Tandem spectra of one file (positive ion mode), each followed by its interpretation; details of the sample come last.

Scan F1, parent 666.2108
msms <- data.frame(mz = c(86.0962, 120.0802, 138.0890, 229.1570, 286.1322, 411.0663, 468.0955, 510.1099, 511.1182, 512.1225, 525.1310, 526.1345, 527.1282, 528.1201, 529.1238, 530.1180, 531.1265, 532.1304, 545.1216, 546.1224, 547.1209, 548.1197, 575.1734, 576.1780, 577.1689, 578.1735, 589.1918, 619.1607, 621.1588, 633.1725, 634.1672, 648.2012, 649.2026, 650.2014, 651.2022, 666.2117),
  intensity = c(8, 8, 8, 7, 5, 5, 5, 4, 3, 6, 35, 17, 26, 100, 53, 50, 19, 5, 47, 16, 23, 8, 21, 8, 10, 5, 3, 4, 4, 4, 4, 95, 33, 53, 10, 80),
  label = c("C5H12N+", NA, NA, "C9H18FN6+", NA, NA, NA, NA, NA, "C23H19FN5O8+ loss of C8H11FN2", NA, NA, "C26H21F2N2O8+ loss of C5H9N5", NA, "C26H19N5O8+•", NA, NA, NA, NA, NA, NA, "C26H19FN5O8+ loss of C5H11FN2", "C30H25F2N4O6+ loss of CH5N3O2", NA, NA, NA, NA, NA, NA, NA, NA, "C31H28F2N7O7+ loss of H2O", NA, NA, NA, "C31H30F2N7O8+ precursor"))
Result: Formula only (level 4): C31H29F2N7O8, [M+H]+. RT 291 s.

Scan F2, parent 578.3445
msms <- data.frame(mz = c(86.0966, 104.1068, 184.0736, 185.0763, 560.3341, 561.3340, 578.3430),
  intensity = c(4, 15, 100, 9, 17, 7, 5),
  label = c("C5H12N+", "C5H14NO+", "C5H15NO4P+", NA, "C28H51NO8P+ loss of H2O", NA, "C28H53NO9P+ precursor"))
Result: Level 3: related to LPC 18:2, with +C2H2O2 (+58.0055 Da). Likely C28H52NO9P, observed as [M+H]+. The formula is firmer than the structure. RT 296 s.

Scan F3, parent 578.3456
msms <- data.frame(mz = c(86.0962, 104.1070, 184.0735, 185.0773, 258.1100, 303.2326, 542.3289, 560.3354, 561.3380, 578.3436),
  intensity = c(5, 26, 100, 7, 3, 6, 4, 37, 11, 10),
  label = c("C5H12N+", "C5H14NO+", "C5H15NO4P+", NA, NA, NA, NA, "C28H51NO8P+ loss of H2O", NA, "C28H53NO9P+ precursor"))
Result: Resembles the [M+H]+ spectrum of LPC 18:2 (m/z 520.3398); the precursor differs by +C2H2O2. Ion C28H53NO9P+, neutral C28H52NO9P. The formula is firmer than the structure. RT 301 s.

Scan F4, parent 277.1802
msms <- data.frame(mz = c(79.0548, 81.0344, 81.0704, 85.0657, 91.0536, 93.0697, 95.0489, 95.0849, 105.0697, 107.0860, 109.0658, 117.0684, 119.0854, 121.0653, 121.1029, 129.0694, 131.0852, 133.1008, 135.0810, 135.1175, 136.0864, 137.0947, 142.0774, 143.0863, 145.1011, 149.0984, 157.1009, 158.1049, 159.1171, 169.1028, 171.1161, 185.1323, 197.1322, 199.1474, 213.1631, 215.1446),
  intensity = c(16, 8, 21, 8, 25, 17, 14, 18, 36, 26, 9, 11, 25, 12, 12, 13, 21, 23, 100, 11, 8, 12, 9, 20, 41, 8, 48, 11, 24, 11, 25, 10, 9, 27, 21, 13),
  label = c("C6H7+ loss of C11H18O3", NA, "C6H9+ loss of C11H16O3", NA, "C7H7+ loss of C10H18O3", "C7H9+ loss of C10H16O3", "C6H7O+ loss of C11H18O2", "C7H11+ loss of C10H14O3", "C8H9+ loss of C9H16O3", "C8H11+ loss of C9H14O3", "C7H9O+ loss of C10H16O2", NA, "C9H11+ loss of C8H14O3", "C8H9O+ loss of C9H16O2", NA, "C10H9+ loss of C7H16O3", "C10H11+ loss of C7H14O3", "C10H13+ loss of C7H12O3", "C9H11O+ loss of C8H14O2", "C10H15+ loss of C7H10O3", NA, NA, NA, "C11H11+ loss of C6H14O3", "C11H13+ loss of C6H12O3", NA, "C12H13+ loss of C5H12O3", NA, "C12H15+ loss of C5H10O3", NA, "C13H15+ loss of C4H10O3", "C14H17+ loss of C3H8O3", NA, "C15H19+ loss of C2H6O3", "C16H21+ loss of CH2O2 + H2O", NA))
Result: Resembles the [M+H]+ spectrum of Glechomafuran (Cc1coc2c1CC1OC1(C)CCC1OC1(C)C2, m/z 249.1485); the precursor differs by +C2H4. Ion C17H25O3+, neutral C17H24O3. Treat the relationship as a lead only. RT 306 s.

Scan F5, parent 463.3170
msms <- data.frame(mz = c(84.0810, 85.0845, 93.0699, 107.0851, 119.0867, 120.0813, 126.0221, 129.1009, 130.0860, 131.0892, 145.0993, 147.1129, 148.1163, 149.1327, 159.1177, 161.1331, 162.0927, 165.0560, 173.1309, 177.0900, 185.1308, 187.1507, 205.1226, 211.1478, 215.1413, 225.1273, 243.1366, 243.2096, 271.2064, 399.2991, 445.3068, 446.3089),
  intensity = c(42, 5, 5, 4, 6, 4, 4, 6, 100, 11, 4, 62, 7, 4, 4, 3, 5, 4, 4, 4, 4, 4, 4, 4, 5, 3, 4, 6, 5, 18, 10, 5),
  label = c("C5H10N+", NA, "C7H9+", "C8H11+", NA, NA, NA, NA, "C6H12NO2+", NA, NA, "C6H15N2O2+", NA, NA, "C12H15+", NA, NA, NA, NA, NA, NA, NA, NA, "C16H19+", NA, NA, NA, NA, "C19H27O+ loss of C7H16N2O4", NA, "C26H41N2O4+ loss of H2O", NA))
Result: Ion formula C26H43N2O5+; adduct and structure open. RT 323 s.

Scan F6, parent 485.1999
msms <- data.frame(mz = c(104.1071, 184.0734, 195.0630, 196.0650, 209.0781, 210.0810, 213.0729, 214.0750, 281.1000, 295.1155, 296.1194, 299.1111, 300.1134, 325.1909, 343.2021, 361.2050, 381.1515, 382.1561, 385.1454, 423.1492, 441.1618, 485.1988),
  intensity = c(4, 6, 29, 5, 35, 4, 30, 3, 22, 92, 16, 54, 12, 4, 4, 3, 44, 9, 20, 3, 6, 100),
  label = c(NA, NA, "C8H12NaO4+", NA, "C9H14NaO4+", NA, "C8H14NaO5+", NA, "C12H18NaO6+", "C13H20NaO6+ loss of C8H14O5", NA, "C12H20NaO7+ loss of C9H14O4", NA, NA, NA, NA, "C17H26NaO8+ loss of C4H8O3", NA, NA, NA, NA, "C21H34NaO11+ precursor"))
Result: Ion C21H34NaO11+, likely [M+Na]+ of C21H34O11; structure open. Class: Carboxylic acids and derivatives. RT 336 s.
Candidates for C21H34O11 [M+Na]+, with the chance of each: COC(=O)CC(C)OC(=O)CC(C)OC(=O)CC(C)OC(=O)CC(C)OC(=O)CC(C)O (in silico) 23%; none of these 77%

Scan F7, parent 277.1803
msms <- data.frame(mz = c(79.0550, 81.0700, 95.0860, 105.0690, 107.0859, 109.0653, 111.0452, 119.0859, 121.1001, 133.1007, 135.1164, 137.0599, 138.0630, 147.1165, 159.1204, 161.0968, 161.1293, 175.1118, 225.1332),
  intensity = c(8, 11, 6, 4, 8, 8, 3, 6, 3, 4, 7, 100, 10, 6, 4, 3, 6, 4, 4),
  label = c("C6H7+ loss of C11H18O3", "C6H9+ loss of C11H16O3", "C7H11+ loss of C10H14O3", NA, "C8H11+ loss of C9H14O3", "C7H9O+ loss of C10H16O2", NA, "C9H11+ loss of C8H14O3", NA, NA, "C10H15+ loss of C7H10O3", "C8H9O2+ loss of C9H16O", NA, "C11H15+ loss of C6H10O3", NA, NA, NA, NA, NA))
Result: Ion formula C17H25O3+; adduct and structure open. RT 341 s.

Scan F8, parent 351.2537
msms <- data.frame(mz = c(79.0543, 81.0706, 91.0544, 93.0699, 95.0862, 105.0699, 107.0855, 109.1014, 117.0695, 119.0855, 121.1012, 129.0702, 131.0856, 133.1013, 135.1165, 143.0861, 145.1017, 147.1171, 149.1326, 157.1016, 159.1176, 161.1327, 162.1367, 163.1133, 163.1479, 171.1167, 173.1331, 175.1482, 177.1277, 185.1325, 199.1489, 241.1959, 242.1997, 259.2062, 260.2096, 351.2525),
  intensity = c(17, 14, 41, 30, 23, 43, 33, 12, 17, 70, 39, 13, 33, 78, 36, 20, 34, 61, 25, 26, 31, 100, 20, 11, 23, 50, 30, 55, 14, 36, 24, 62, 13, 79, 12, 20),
  label = c("C6H7+", "C6H9+", "C7H7+", "C7H9+", "C7H11+", "C8H9+", "C8H11+", "C8H13+", "C9H9+", "C9H11+", "C9H13+", "C10H9+", "C10H11+", "C10H13+", "C10H15+", "C11H11+", "C11H13+", "C11H15+", "C11H17+", "C12H13+ loss of C9H22O4", "C12H15+ loss of C9H20O4", "C12H17+ loss of C9H18O4", NA, NA, "C12H19+ loss of C9H16O4", "C13H15+ loss of C8H20O4", "C13H17+ loss of C8H18O4", "C13H19+ loss of C8H16O4", "C12H17O+ loss of C9H18O3", "C14H17+ loss of C7H18O4", NA, "C18H25+ loss of C3H10O4", NA, "C18H27O+ loss of C3H8O3", NA, "C21H35O4+ precursor"))
Result: Ion formula C21H35O4+; adduct and structure open. RT 350 s.

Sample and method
Source: Kyphosus
Instrument: maXis
Gut section: midgut 4
Material: gut digesta
Method: polar C18, ESI positive, DDA, maXis HD
Extract: 50% MeOH/H2O
Study: Fishgut Samples from Kona June 2019
Keywords: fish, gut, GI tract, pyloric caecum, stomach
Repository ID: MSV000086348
